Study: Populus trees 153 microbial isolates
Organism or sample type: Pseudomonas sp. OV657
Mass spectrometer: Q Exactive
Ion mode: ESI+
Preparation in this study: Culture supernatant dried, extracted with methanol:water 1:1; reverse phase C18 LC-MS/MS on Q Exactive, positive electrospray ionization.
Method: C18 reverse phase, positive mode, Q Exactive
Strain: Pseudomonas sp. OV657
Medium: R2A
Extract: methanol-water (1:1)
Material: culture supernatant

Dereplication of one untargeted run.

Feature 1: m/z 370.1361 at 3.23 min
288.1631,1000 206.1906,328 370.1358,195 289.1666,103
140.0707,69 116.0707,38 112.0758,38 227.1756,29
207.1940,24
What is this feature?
No confident match or formula.

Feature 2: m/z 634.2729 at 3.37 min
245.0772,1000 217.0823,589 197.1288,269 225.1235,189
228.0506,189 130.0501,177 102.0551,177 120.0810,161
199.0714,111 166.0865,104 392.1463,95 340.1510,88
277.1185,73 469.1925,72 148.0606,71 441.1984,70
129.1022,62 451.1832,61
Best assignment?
Ion C29H40N5O11+, likely [M+H]+ of C29H39N5O11; structure open. Class: Polypeptides.
Peaks: 102.0551 C4H8NO2+; 120.0810 C8H10N+; 129.1022 C6H13N2O+; 130.0501 C5H8NO3+; 148.0606 C5H10NO4+; 166.0865 C9H12NO2+; 197.1288 C10H17N2O2+; 199.0714 C8H11N2O4+; 217.0823 C8H13N2O5+; 225.1235 C11H17N2O3+; 228.0506 C9H10NO6+; 245.0772 C9H13N2O6+; 277.1185 C14H17N2O4+; 340.1510 C15H22N3O6+; 392.1463 C18H22N3O7+; 441.1984 C19H29N4O8+; 451.1832 C20H27N4O8+; 469.1925 C20H29N4O9+

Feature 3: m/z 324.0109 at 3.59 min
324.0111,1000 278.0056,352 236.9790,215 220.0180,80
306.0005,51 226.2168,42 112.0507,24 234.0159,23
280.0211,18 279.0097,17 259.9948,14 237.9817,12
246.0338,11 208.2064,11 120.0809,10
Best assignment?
Formula only (level 4): C12H9N3O4S2, [M+H]+.
Peaks: 112.0507 C4H6N3O+; 220.0180 C9H6N3O2S+; 234.0159 C10H8N3S2+ (C2H2O4 lost); 236.9790 C9H5N2O2S2+ (C3H5NO2 lost); 278.0056 C11H8N3O2S2+ (CH2O2 lost); 280.0211 C11H10N3O2S2+ (CO2 lost); 306.0005 C12H8N3O3S2+ (H2O lost); 324.0111 C12H10N3O4S2+ (precursor)

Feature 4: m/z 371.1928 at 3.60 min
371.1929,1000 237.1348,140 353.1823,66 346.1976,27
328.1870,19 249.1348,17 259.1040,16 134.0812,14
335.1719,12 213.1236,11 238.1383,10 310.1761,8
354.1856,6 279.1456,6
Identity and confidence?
Ion C16H27N4O6+, likely [M+H]+ of C16H26N4O6; structure open.
Peaks: 134.0812 C5H12NO3+; 213.1236 C10H17N2O3+; 237.1348 C11H17N4O2+; 249.1348 C12H17N4O2+; 259.1040 C9H15N4O5+; 279.1456 C13H19N4O3+ (C3H8O3 lost); 310.1761 C15H24N3O4+ (CH3NO2 lost); 328.1870 C15H26N3O5+ (HNCO lost); 335.1719 C16H23N4O4+ (2 H2O lost); 353.1823 C16H25N4O5+ (H2O lost); 371.1929 C16H27N4O6+ (precursor)

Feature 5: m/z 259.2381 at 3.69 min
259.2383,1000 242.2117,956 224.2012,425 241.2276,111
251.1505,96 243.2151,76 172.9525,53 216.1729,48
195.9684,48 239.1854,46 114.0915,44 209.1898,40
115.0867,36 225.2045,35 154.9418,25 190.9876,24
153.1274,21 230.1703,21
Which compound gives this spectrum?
Ion C14H31N2O2+, likely [M+H]+ of C14H30N2O2; structure open.
Ranked candidates for C14H30N2O2 [M+H]+: 0.12 3-hydroxydecanoyl putrescine, CCCCCCCC(O)CC(=O)NCCCCN (in silico); 0.88 other
Peaks: 114.0915 C6H12NO+; 224.2012 C14H26NO+ (H2O + NH3 lost); 241.2276 C14H29N2O+ (H2O lost); 242.2117 C14H28NO2+ (NH3 lost); 259.2383 C14H31N2O2+ (precursor)

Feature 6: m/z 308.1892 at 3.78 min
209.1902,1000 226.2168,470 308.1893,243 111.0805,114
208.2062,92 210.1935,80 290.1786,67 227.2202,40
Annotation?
Ion C14H30NO4S+, likely [M+H]+ of C14H29NO4S; structure open.
Peaks: 111.0805 C7H11O+; 208.2062 C14H26N+ (H4O4S lost); 209.1902 C14H25O+ (H5NO3S lost); 226.2168 C14H28NO+ (H2O3S lost); 290.1786 C14H28NO3S+ (H2O lost); 308.1893 C14H30NO4S+ (precursor)

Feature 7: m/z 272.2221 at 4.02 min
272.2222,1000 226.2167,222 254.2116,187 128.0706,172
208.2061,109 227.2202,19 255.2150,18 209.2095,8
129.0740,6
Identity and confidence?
Ion C15H30NO3+, likely [M+H]+ of C15H29NO3; structure open. Class: Carboxylic acids and derivatives.
Peaks: 128.0706 C6H10NO2+; 208.2061 C14H26N+ (CH2O2 + H2O lost); 226.2167 C14H28NO+ (CH2O2 lost); 254.2116 C15H28NO2+ (H2O lost); 272.2222 C15H30NO3+ (precursor)

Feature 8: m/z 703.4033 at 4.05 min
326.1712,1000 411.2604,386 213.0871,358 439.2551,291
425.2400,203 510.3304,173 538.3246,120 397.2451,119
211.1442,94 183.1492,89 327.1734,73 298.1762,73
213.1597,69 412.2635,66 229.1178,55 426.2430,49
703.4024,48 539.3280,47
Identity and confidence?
Ion C35H55N6O9+, likely [M+H]+ of C35H54N6O9; structure open.
Peaks: 183.1492 C10H19N2O+; 211.1442 C11H19N2O2+; 213.0871 C9H13N2O4+; 213.1597 C11H21N2O2+; 229.1178 C10H17N2O4+; 298.1762 C14H24N3O4+; 326.1712 C15H24N3O5+; 425.2400 C20H33N4O6+; 439.2551 C21H35N4O6+; 538.3246 C26H44N5O7+; 703.4024 C35H55N6O9+ (precursor)
